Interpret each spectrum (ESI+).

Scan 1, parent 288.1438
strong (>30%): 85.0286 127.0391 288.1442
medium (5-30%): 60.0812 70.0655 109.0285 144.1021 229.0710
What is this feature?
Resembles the [M]+ spectrum of CAR 5:1 (m/z 244.1543); the precursor differs by +CO2. Ion formula C13H22NO6+. Most simply a carboxyl group added, position undetermined. The scaffold is a hypothesis. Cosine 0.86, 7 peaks. It comes off at 25 s.
Assigned peaks: m/z 288.1442 C13H22NO6+ precursor | m/z 229.0710 C10H13O6+ | m/z 144.1021 C7H14NO2+ | m/z 127.0391 C6H7O3+ | m/z 85.0286 C4H5O2+ | m/z 60.0812 C3H10N+

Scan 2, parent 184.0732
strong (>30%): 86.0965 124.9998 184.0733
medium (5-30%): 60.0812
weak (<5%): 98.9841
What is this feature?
Composition C5H15NO4P+; not identified further. It comes off at 18 s.
Structure candidates for C5H14NO4P [M]+, most likely first: 48% Phosphocholine, C[N+](C)(C)CCOP(=O)([O-])O | 52% not listed
Assigned peaks: m/z 184.0733 C5H15NO4P+ precursor | m/z 124.9998 C2H6O4P+ | m/z 98.9841 H4O4P+ | m/z 86.0965 C5H12N+ | m/z 60.0812 C3H10N+

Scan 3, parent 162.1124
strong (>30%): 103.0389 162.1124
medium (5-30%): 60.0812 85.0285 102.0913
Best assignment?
Composition C7H16NO3+; not identified further. It comes off at 16 s.
Assigned peaks: m/z 162.1124 C7H16NO3+ precursor | m/z 103.0389 C4H7O3+ | m/z 102.0913 C5H12NO+ | m/z 85.0285 C4H5O2+ | m/z 60.0812 C3H10N+

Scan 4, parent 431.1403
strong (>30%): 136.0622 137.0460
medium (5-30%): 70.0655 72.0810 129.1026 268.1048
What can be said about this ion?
Likely formula C16H22N4O10 ([M+H]+, ion C16H23N4O10+). It comes off at 25 s.
Assigned peaks: m/z 137.0460 C5H5N4O+ | m/z 136.0622 C7H8N2O+• | m/z 129.1026 C6H13N2O+ | m/z 72.0810 C4H10N+ | m/z 70.0655 C4H8N+

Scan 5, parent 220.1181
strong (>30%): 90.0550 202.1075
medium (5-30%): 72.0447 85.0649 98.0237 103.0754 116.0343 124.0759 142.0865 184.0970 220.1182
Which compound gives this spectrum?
Neutral formula C9H17NO5 ([M+H]+); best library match pantothenic acid, SMILES CC(C)(CO)C(O)C(=O)NCCC(=O)O. It comes off at 31 s.
Assigned peaks: m/z 220.1182 C9H18NO5+ precursor | m/z 202.1075 C9H16NO4+ | m/z 184.0970 C9H14NO3+ | m/z 142.0865 C7H12NO2+ | m/z 124.0759 C7H10NO+ | m/z 116.0343 C4H6NO3+ | m/z 103.0754 C5H11O2+ | m/z 98.0237 C4H4NO2+ | m/z 90.0550 C3H8NO2+ | m/z 85.0649 C5H9O+ | m/z 72.0447 C3H6NO+

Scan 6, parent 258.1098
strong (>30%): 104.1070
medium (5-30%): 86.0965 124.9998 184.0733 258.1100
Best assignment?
[M]+, C8H21NO6P, C[N+](C)(C)CCOP(=O)(O)OCC(O)CO, Glycero-3-phosphocholine [level 2]. Compound class: Lipids and lipid-like molecules > Glycerophospholipids. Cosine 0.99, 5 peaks. It comes off at 17 s.
Assigned peaks: m/z 258.1100 C8H21NO6P+ precursor | m/z 184.0733 C5H15NO4P+ | m/z 124.9998 C2H6O4P+ | m/z 104.1070 C5H14NO+ | m/z 86.0965 C5H12N+

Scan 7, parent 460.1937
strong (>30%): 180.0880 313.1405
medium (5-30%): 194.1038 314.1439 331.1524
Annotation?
Best structure, with high confidence: 5-methyltetrahydrofolic acid, CN1c2c(nc(N)[nH]c2=O)NCC1CNc1ccc(C(=O)NC(CCC(=O)O)C(=O)O)cc1 (C20H25N7O6, [M+H]+). It comes off at 34 s.
Structure candidates for C20H25N7O6 [M+H]+, most likely first: 94% 5-methyltetrahydrofolic acid, CN1c2c(nc(N)[nH]c2=O)NCC1CNc1ccc(C(=O)NC(CCC(=O)O)C(=O)O)cc1 | 6% not listed
Assigned peaks: m/z 331.1524 C15H19N6O3+ | m/z 194.1038 C8H12N5O+ | m/z 180.0880 C7H10N5O+

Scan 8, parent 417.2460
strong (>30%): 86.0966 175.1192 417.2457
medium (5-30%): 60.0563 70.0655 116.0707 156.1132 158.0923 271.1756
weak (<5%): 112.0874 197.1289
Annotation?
Likely formula C17H32N6O6 ([M+H]+, ion C17H33N6O6+). Class: Polypeptides. It comes off at 35 s.
Assigned peaks: m/z 417.2457 C17H33N6O6+ precursor | m/z 197.1289 C10H17N2O2+ | m/z 175.1192 C6H15N4O2+ | m/z 158.0923 C6H12N3O2+ | m/z 156.1132 C7H14N3O+ | m/z 116.0707 C5H10NO2+ | m/z 112.0874 C5H10N3+ | m/z 86.0966 C5H12N+ | m/z 70.0655 C4H8N+

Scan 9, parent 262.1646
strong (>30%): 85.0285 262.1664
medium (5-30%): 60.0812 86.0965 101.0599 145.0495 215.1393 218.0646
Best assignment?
Level 3: CAR 5:0;O | C12H23NO5 | [M+H]+. It comes off at 28 s.
Assigned peaks: m/z 262.1664 C12H24NO5+ precursor | m/z 145.0495 C6H9O4+ | m/z 101.0599 C5H9O2+ | m/z 86.0965 C5H12N+ | m/z 85.0285 C4H5O2+ | m/z 60.0812 C3H10N+

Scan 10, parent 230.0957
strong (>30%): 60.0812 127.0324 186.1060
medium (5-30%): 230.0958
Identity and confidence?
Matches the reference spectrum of Ergothioneine. Formula C9H15N3O2S, ion [M+H]+, structure c1(=S)[nH]cc(CC(C(=O)[O-])[N+](C)(C)C)[nH]1. Class: Carboxylic acids and derivatives. It comes off at 17 s.
Assigned peaks: m/z 230.0958 C9H16N3O2S+ precursor | m/z 186.1060 C8H16N3S+ | m/z 127.0324 C5H7N2S+ | m/z 60.0812 C3H10N+ protonated trimethylamine

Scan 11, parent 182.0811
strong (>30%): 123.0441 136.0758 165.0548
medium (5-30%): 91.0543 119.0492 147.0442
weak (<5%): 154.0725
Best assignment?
Level 2: Tyrosine | C9H11NO3 | [M+H]+ | NC(Cc1ccc(O)cc1)C(=O)O. Belongs to Organic acids and derivatives / Carboxylic acids and derivatives. It comes off at 22 s.
Assigned peaks: m/z 165.0548 C9H9O3+ | m/z 147.0442 C9H7O2+ | m/z 136.0758 C8H10NO+ | m/z 123.0441 C7H7O2+ | m/z 119.0492 C8H7O+ | m/z 91.0543 C7H7+

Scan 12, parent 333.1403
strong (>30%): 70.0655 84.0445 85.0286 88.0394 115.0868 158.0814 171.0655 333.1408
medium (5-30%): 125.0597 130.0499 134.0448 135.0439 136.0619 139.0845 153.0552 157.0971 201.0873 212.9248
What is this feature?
Best ion formula, uncertain: C12H21N4O7+. It comes off at 24 s.
Structure candidates for C12H20N4O7 [M+H]+, most likely first: 11% CC(=O)NC(CCCNC(=N)NC(CC(=O)O)C(=O)O)C(=O)O (in silico) | 89% not listed
Assigned peaks: m/z 333.1408 C12H21N4O7+ precursor | m/z 201.0873 C8H13N2O4+ | m/z 171.0655 C8H11O4+ | m/z 158.0814 C7H12NO3+ | m/z 157.0971 C7H13N2O2+ | m/z 153.0552 C8H9O3+ | m/z 135.0439 C8H7O2+ | m/z 134.0448 C4H8NO4+ | m/z 130.0499 C5H8NO3+ | m/z 125.0597 C7H9O2+ | m/z 115.0868 C5H11N2O+ | m/z 88.0394 C3H6NO2+ | m/z 85.0286 C4H5O2+ | m/z 84.0445 C4H6NO+ | m/z 70.0655 C4H8N+

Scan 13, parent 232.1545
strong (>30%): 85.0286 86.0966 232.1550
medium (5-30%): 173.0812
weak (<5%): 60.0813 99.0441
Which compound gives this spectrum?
Level 3: CAR 4:0 | C11H21NO4 | [M+H]+. It comes off at 36 s.
Assigned peaks: m/z 232.1550 C11H22NO4+ precursor | m/z 173.0812 C8H13O4+ | m/z 99.0441 C5H7O2+ | m/z 86.0966 C5H12N+ | m/z 85.0286 C4H5O2+ | m/z 60.0813 C3H10N+

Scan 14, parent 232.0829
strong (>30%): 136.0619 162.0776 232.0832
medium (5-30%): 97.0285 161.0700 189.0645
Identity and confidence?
Composition C10H10N5O2+; not identified further. Class: Imidazopyrimidines. It comes off at 28 s.
Assigned peaks: m/z 232.0832 C10H10N5O2+ precursor | m/z 162.0776 C7H8N5+ | m/z 136.0619 C5H6N5+ | m/z 97.0285 C5H5O2+

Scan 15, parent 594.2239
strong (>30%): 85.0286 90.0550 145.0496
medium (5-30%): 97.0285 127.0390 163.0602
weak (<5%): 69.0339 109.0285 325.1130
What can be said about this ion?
Composition C21H40NO18+; not identified further. It comes off at 18 s.
Assigned peaks: m/z 325.1130 C12H21O10+ | m/z 163.0602 C6H11O5+ | m/z 145.0496 C6H9O4+ | m/z 127.0390 C6H7O3+ | m/z 109.0285 C6H5O2+ | m/z 97.0285 C5H5O2+ | m/z 85.0286 C4H5O2+ | m/z 69.0339 C4H5O+

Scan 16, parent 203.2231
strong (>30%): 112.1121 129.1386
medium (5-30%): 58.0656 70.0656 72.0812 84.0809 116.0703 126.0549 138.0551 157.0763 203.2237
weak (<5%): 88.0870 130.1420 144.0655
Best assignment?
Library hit: Spermine; C10H26N4; [M+H]+; N(CCCN)CCCCNCCCN. Class: Organonitrogen compounds. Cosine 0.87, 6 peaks. It comes off at 27 s.
Assigned peaks: m/z 203.2237 C10H27N4+ precursor | m/z 129.1386 C7H17N2+ | m/z 84.0809 C5H10N+ | m/z 72.0812 C4H10N+ | m/z 70.0656 C4H8N+ | m/z 58.0656 C3H8N+

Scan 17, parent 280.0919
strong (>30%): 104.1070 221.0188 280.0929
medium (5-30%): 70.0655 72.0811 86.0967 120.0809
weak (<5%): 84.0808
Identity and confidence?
Best structure, with high confidence: Glycero-3-phosphocholine, C[N+](C)(C)CCOP(=O)([O-])OCC(O)CO (C8H20NO6P, [M+Na]+). Class: Glycerophospholipids. It comes off at 33 s.
Structure candidates for C8H20NO6P [M+Na]+, most likely first: 96% Glycero-3-phosphocholine, C[N+](C)(C)CCOP(=O)([O-])OCC(O)CO | 4% not listed
Assigned peaks: m/z 280.0929 C8H20NNaO6P+ precursor | m/z 221.0188 C5H11NaO6P+ | m/z 120.0809 C8H10N+ | m/z 104.1070 C5H14NO+ choline | m/z 86.0967 C5H12N+ | m/z 84.0808 C5H10N+ | m/z 72.0811 C4H10N+ | m/z 70.0655 C4H8N+

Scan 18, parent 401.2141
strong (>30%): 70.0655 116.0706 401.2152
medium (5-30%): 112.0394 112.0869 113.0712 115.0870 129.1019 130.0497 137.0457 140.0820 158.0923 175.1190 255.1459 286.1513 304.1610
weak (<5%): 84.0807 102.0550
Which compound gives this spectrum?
Likely formula C16H28N6O6 ([M+H]+, ion C16H29N6O6+). Class: Polypeptides. It comes off at 25 s.
Assigned peaks: m/z 401.2152 C16H29N6O6+ precursor | m/z 304.1610 C11H22N5O5+ | m/z 286.1513 C11H20N5O4+ | m/z 255.1459 C11H19N4O3+ | m/z 175.1190 C6H15N4O2+ | m/z 158.0923 C6H12N3O2+ | m/z 140.0820 C6H10N3O+ | m/z 137.0457 C5H5N4O+ | m/z 130.0497 C5H8NO3+ | m/z 129.1019 C6H13N2O+ | m/z 116.0706 C5H10NO2+ | m/z 115.0870 C5H11N2O+ | m/z 113.0712 C5H9N2O+ | m/z 112.0869 C5H10N3+ | m/z 112.0394 C5H6NO2+ | m/z 102.0550 C4H8NO2+ | m/z 84.0807 C5H10N+ | m/z 70.0655 C4H8N+

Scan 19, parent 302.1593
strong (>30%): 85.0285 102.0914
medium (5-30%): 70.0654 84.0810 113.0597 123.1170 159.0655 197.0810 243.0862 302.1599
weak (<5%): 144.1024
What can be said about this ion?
Composition C14H24NO6+; not identified further. Class: Fatty Acyls. It comes off at 34 s.
Assigned peaks: m/z 302.1599 C14H24NO6+ precursor | m/z 243.0862 C11H15O6+ | m/z 197.0810 C10H13O4+ | m/z 159.0655 C7H11O4+ | m/z 144.1024 C7H14NO2+ | m/z 123.1170 C9H15+ | m/z 113.0597 C6H9O2+ | m/z 102.0914 C5H12NO+ | m/z 85.0285 C4H5O2+ | m/z 84.0810 C5H10N+ | m/z 70.0654 C4H8N+

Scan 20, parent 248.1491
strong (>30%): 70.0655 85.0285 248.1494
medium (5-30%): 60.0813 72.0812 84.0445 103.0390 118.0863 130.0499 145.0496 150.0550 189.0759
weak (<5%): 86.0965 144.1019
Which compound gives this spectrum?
[M+H]+ of CAR 4:0;O, C11H21NO5 (rule-based lipid annotation). The places of the oxygens and of any double bond are not determined. It comes off at 24 s.
Assigned peaks: m/z 248.1494 C11H22NO5+ precursor | m/z 189.0759 C8H13O5+ | m/z 150.0550 C8H8NO2+ | m/z 145.0496 C6H9O4+ | m/z 144.1019 C7H14NO2+ | m/z 130.0499 C5H8NO3+ | m/z 118.0863 C5H12NO2+ | m/z 103.0390 C4H7O3+ | m/z 86.0965 C5H12N+ | m/z 85.0285 C4H5O2+ | m/z 84.0445 C4H6NO+ | m/z 72.0812 C4H10N+ | m/z 70.0655 C4H8N+ | m/z 60.0813 C3H10N+

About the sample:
Organism: Mus musculus
MS platform: Q Exactive
Run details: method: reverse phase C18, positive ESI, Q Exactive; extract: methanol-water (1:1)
Title: ABX 3D Mouse Plates 1-16
